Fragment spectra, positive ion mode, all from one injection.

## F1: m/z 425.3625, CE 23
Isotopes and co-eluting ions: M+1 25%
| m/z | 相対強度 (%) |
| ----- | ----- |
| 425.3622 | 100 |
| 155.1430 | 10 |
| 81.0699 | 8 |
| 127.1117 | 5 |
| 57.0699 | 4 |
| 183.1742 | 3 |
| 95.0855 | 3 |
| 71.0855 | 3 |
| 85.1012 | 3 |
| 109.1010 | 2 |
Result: Ion formula C26H49O4+; adduct and structure open. Observed at 531 s.
Assigned peaks: 425.3622 = precursor | 183.1742 = C12H23O+ | 155.1430 = C10H19O+ | 127.1117 = C8H15O+ | 109.1010 = C8H13+ | 95.0855 = C7H11+ | 85.1012 = C6H13+ | 81.0699 = C6H9+ | 71.0855 = C5H11+ | 57.0699 = C4H9+

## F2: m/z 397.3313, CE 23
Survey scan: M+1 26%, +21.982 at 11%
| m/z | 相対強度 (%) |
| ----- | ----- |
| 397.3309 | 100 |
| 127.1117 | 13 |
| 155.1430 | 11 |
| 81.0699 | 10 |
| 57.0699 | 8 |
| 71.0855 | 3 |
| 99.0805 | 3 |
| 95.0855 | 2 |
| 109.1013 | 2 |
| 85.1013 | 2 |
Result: Ion formula C24H45O4+; adduct and structure open. May be an in-source fragment. Observed at 528 s.
Assigned peaks: 397.3309 = precursor | 155.1430 = C10H19O+ | 127.1117 = C8H15O+ | 109.1013 = C8H13+ | 99.0805 = C6H11O+ | 95.0855 = C7H11+ | 85.1013 = C6H13+ | 81.0699 = C6H9+ | 71.0855 = C5H11+ | 57.0699 = C4H9+

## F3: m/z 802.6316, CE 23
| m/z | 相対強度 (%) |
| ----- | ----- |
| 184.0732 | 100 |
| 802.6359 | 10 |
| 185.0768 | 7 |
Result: Ion C45H89NO8P+, likely [M+H]+ of C45H88NO8P; structure open. Observed at 516 s.
Assigned peaks: 802.6359 = precursor | 184.0732 = C5H15NO4P+

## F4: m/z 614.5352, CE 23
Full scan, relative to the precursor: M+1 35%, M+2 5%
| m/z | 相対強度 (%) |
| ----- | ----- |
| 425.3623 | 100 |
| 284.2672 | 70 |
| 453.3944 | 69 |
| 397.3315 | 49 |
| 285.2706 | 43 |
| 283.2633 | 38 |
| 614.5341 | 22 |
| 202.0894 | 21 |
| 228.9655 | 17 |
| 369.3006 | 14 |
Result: Ion formula probably C36H72NO6+. Observed at 508 s.
Assigned peaks: 614.5341 = precursor | 453.3944 = C28H53O4+ | 425.3623 = C26H49O4+ | 397.3315 = C24H45O4+ | 369.3006 = C22H41O4+ | 283.2633 = C18H35O2+

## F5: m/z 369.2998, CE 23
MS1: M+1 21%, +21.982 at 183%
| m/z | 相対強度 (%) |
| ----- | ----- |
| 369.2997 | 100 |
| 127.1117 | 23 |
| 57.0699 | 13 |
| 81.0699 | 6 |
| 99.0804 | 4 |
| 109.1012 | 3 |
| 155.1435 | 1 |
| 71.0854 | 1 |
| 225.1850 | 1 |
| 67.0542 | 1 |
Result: Ion formula C22H41O4+; adduct and structure open. Likely class: Fatty Acyls. May be an in-source fragment. Observed at 502 s.
Assigned peaks: 369.2997 = precursor | 225.1850 = C14H25O2+ | 155.1435 = C10H19O+ | 127.1117 = C8H15O+ | 109.1012 = C8H13+ | 99.0804 = C6H11O+ | 81.0699 = C6H9+ | 71.0854 = C5H11+ | 67.0542 = C5H7+ | 57.0699 = C4H9+

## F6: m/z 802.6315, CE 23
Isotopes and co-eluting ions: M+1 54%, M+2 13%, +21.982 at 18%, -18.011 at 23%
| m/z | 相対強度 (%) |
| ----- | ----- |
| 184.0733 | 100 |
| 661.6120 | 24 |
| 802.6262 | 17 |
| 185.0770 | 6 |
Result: Ion formula C45H89NO8P+; adduct and structure open. Likely class: Glycerophospholipids. Observed at 527 s.
Assigned peaks: 802.6262 = precursor | 661.6120 = C43H81O4+ | 184.0733 = C5H15NO4P+

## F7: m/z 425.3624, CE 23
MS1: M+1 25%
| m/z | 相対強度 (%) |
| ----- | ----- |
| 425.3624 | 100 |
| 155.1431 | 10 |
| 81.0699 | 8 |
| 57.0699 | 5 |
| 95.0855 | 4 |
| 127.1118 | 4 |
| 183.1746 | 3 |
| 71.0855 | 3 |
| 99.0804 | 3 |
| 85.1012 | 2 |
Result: Ion formula C26H49O4+; adduct and structure open. Observed at 498 s.
Assigned peaks: 425.3624 = precursor | 183.1746 = C12H23O+ | 155.1431 = C10H19O+ | 127.1118 = C8H15O+ | 99.0804 = C6H11O+ | 95.0855 = C7H11+ | 85.1012 = C6H13+ | 81.0699 = C6H9+ | 71.0855 = C5H11+ | 57.0699 = C4H9+

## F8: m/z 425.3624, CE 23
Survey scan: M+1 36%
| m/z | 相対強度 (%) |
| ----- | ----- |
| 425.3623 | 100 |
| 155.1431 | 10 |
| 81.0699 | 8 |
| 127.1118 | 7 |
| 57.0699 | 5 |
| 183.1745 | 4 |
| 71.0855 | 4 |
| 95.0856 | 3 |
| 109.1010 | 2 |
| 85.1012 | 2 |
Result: Ion formula C26H49O4+; adduct and structure open. May be an in-source fragment. Observed at 509 s.
Assigned peaks: 425.3623 = precursor | 183.1745 = C12H23O+ | 155.1431 = C10H19O+ | 127.1118 = C8H15O+ | 109.1010 = C8H13+ | 95.0856 = C7H11+ | 85.1012 = C6H13+ | 81.0699 = C6H9+ | 71.0855 = C5H11+ | 57.0699 = C4H9+

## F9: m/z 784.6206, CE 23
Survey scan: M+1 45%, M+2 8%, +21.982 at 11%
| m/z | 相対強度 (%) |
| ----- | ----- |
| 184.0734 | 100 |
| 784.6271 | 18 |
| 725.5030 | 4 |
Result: Ion formula C45H87NO7P+; adduct and structure open. Likely class: Glycerophospholipids. Observed at 500 s.
Assigned peaks: 784.6271 = precursor | 184.0734 = C5H15NO4P+

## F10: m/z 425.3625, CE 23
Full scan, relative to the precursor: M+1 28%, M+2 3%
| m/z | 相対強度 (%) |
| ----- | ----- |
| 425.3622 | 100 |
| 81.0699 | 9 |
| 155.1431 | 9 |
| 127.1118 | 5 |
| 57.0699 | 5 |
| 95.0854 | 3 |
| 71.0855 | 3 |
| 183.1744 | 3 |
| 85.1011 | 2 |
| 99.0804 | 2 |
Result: Ion formula C26H49O4+; adduct and structure open. Observed at 521 s.
Assigned peaks: 425.3622 = precursor | 183.1744 = C12H23O+ | 155.1431 = C10H19O+ | 127.1118 = C8H15O+ | 99.0804 = C6H11O+ | 95.0854 = C7H11+ | 85.1011 = C6H13+ | 81.0699 = C6H9+ | 71.0855 = C5H11+ | 57.0699 = C4H9+

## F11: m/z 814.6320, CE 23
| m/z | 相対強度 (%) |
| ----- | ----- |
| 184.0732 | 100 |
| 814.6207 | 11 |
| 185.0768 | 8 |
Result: Ion C46H89NO8P+, likely [M+H]+ of C46H88NO8P; structure open. Likely class: Glycerophospholipids. Observed at 523 s.
Assigned peaks: 184.0732 = C5H15NO4P+

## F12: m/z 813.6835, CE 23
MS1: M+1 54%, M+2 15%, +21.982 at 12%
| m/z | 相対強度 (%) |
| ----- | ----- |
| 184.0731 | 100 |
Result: [M+H]+ of SM 42:2;O2, C47H93N2O6P. Observed at 497 s.
Assigned peaks: 184.0731 = C5H15NO4P+

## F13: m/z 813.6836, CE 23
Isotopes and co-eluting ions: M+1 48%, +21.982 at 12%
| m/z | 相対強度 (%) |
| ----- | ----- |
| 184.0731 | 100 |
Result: Ion C47H94N2O6P+, likely [M+H]+ of C47H93N2O6P; structure open. Observed at 524 s.
Assigned peaks: 184.0731 = C5H15NO4P+

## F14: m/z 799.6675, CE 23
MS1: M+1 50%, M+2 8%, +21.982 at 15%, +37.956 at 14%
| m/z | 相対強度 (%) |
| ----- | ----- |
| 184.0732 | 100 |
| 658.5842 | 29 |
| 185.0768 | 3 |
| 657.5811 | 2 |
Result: sphingomyelin; SM 41:2;O2; C46H91N2O6P; [M+H]+. Observed at 496 s.
Assigned peaks: 184.0732 = C5H15NO4P+

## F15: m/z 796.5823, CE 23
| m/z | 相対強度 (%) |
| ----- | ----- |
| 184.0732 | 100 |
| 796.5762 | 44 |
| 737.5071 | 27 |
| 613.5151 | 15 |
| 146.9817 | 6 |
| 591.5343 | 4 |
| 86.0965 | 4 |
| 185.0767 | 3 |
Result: Ion formula probably C45H83NO8P+. Observed at 496 s.
Assigned peaks: 796.5762 = precursor | 184.0732 = C5H15NO4P+

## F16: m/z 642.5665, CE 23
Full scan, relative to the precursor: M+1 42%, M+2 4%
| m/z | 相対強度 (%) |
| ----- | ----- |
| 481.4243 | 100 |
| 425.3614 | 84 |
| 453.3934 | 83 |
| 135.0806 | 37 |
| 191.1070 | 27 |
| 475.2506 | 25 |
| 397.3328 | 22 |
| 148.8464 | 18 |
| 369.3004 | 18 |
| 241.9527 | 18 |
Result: Ion formula probably C38H76NO6+. Observed at 518 s.
Assigned peaks: 481.4243 = C30H57O4+ | 453.3934 = C28H53O4+ | 425.3614 = C26H49O4+ | 369.3004 = C22H41O4+ | 191.1070 = C12H15O2+ | 135.0806 = C9H11O+

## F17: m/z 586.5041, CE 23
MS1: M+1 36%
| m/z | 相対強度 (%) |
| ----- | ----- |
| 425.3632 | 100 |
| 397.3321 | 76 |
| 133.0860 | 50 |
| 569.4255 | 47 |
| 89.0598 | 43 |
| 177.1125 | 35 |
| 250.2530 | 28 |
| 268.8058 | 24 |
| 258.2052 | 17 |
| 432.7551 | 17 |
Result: Ion formula C34H68NO6+; adduct and structure open. Observed at 525 s.
Assigned peaks: 425.3632 = C26H49O4+ | 397.3321 = C24H45O4+ | 250.2530 = C17H32N+

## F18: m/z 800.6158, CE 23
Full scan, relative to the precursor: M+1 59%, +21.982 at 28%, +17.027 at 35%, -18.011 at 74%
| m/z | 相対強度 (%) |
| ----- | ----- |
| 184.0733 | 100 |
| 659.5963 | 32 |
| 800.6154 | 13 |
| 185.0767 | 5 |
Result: Ion formula C45H87NO8P+; adduct and structure open. Observed at 509 s.
Assigned peaks: 800.6154 = precursor | 659.5963 = C43H79O4+ | 184.0733 = C5H15NO4P+

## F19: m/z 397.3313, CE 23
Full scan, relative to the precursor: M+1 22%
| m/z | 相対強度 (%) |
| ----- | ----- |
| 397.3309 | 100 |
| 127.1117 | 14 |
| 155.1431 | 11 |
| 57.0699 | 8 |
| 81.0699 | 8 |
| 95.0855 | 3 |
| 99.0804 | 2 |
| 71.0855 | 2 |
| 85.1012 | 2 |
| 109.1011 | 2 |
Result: Ion formula C24H45O4+; adduct and structure open. Likely class: Fatty Acyls. May be an in-source fragment. Observed at 517 s.
Assigned peaks: 397.3309 = precursor | 155.1431 = C10H19O+ | 127.1117 = C8H15O+ | 109.1011 = C8H13+ | 99.0804 = C6H11O+ | 95.0855 = C7H11+ | 85.1012 = C6H13+ | 81.0699 = C6H9+ | 71.0855 = C5H11+ | 57.0699 = C4H9+

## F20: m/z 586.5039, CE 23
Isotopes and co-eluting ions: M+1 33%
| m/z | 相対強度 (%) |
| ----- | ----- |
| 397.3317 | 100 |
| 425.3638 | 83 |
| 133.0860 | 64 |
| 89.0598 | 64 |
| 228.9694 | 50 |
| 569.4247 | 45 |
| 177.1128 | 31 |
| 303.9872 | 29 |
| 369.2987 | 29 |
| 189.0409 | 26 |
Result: Ion formula probably C34H68NO6+. Observed at 504 s.
Assigned peaks: 425.3638 = C26H49O4+ | 397.3317 = C24H45O4+

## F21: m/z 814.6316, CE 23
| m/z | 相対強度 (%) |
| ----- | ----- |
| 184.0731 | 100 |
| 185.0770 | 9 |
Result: Ion C46H89NO8P+, likely [M+H]+ of C46H88NO8P; structure open. Observed at 509 s.
Assigned peaks: 184.0731 = C5H15NO4P+

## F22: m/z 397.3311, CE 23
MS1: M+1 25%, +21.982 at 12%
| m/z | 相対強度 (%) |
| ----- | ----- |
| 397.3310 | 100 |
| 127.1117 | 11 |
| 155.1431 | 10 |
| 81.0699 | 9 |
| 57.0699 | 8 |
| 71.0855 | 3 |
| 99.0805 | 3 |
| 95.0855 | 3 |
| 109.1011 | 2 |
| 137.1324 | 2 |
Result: Ion formula C24H45O4+; adduct and structure open. May be an in-source fragment. Observed at 496 s.
Assigned peaks: 397.3310 = precursor | 155.1431 = C10H19O+ | 137.1324 = C10H17+ | 127.1117 = C8H15O+ | 109.1011 = C8H13+ | 99.0805 = C6H11O+ | 95.0855 = C7H11+ | 81.0699 = C6H9+ | 71.0855 = C5H11+ | 57.0699 = C4H9+

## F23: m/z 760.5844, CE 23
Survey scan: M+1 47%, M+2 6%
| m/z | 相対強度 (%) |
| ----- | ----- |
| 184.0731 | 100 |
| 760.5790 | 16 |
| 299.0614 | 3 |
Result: [M+H]+ of PC 34:1, C42H82NO8P (rule-based lipid annotation). Sum composition; the individual chains are not resolved. Observed at 512 s.
Assigned peaks: 760.5790 = precursor | 184.0731 = C5H15NO4P+

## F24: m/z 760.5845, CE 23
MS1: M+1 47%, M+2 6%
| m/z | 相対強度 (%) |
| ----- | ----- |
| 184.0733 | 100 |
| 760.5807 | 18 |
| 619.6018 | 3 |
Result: phosphatidylcholine; PC 34:1; C42H82NO8P; [M+H]+. Only the total of carbons and double bonds is known. Observed at 522 s.
Assigned peaks: 760.5807 = precursor | 184.0733 = C5H15NO4P+

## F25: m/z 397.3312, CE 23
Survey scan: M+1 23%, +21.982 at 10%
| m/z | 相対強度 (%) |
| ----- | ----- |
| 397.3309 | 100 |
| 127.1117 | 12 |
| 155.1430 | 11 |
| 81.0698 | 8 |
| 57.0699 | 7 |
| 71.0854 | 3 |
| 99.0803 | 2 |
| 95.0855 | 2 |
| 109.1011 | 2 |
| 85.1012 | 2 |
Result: Ion formula C24H45O4+; adduct and structure open. May be an in-source fragment. Observed at 507 s.
Assigned peaks: 397.3309 = precursor | 155.1430 = C10H19O+ | 127.1117 = C8H15O+ | 109.1011 = C8H13+ | 99.0803 = C6H11O+ | 95.0855 = C7H11+ | 85.1012 = C6H13+ | 81.0698 = C6H9+ | 71.0854 = C5H11+ | 57.0699 = C4H9+

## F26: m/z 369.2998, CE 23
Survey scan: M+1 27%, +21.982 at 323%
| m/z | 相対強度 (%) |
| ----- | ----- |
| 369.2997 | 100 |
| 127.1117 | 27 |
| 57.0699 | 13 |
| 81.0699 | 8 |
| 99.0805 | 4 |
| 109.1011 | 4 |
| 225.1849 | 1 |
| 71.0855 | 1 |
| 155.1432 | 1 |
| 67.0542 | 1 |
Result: Ion formula C22H41O4+; adduct and structure open. Likely class: Fatty Acyls. Observed at 516 s.
Assigned peaks: 369.2997 = precursor | 225.1849 = C14H25O2+ | 155.1432 = C10H19O+ | 127.1117 = C8H15O+ | 109.1011 = C8H13+ | 99.0805 = C6H11O+ | 81.0699 = C6H9+ | 71.0855 = C5H11+ | 67.0542 = C5H7+ | 57.0699 = C4H9+

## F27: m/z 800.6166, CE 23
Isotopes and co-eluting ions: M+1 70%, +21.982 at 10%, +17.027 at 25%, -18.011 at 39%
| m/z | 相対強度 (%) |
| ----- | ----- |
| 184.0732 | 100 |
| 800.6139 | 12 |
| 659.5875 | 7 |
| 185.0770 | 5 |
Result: Ion formula C45H87NO8P+; adduct and structure open. Observed at 496 s.
Assigned peaks: 800.6139 = precursor | 184.0732 = C5H15NO4P+

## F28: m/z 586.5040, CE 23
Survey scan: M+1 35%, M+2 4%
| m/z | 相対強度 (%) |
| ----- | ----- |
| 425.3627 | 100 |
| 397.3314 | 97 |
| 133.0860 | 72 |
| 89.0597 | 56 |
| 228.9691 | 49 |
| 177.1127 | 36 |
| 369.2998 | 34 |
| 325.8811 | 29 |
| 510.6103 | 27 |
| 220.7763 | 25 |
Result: Ion formula probably C34H68NO6+. Observed at 515 s.
Assigned peaks: 425.3627 = C26H49O4+ | 397.3314 = C24H45O4+ | 369.2998 = C22H41O4+

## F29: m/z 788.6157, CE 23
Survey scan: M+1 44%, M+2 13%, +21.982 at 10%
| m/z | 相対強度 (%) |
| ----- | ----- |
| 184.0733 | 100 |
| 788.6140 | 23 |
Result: [M+H]+ of PC 36:1, C44H86NO8P. Observed at 521 s.
Assigned peaks: 788.6140 = precursor | 184.0733 = C5H15NO4P+

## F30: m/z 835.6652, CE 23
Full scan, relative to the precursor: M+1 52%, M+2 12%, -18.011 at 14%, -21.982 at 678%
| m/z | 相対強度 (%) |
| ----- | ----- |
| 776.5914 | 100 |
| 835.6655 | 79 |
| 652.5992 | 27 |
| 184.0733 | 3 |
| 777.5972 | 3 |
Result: [M+Na]+ of SM 42:2;O2, C47H93N2O6P. Observed at 510 s.
Assigned peaks: 835.6655 = precursor | 776.5914 = C44H84NNaO6P+ | 652.5992 = C42H79NNaO2+

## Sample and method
Organism or sample type: Homo sapiens
Mass spectrometer: Thermo Orbitrap Exploris 240
Time: 48 hours post infection
Strain: HFF-hTERT fibroblasts
Treatment: HCMV infection (TB40/E-GFP)
Material: cultured fibroblast cells
Run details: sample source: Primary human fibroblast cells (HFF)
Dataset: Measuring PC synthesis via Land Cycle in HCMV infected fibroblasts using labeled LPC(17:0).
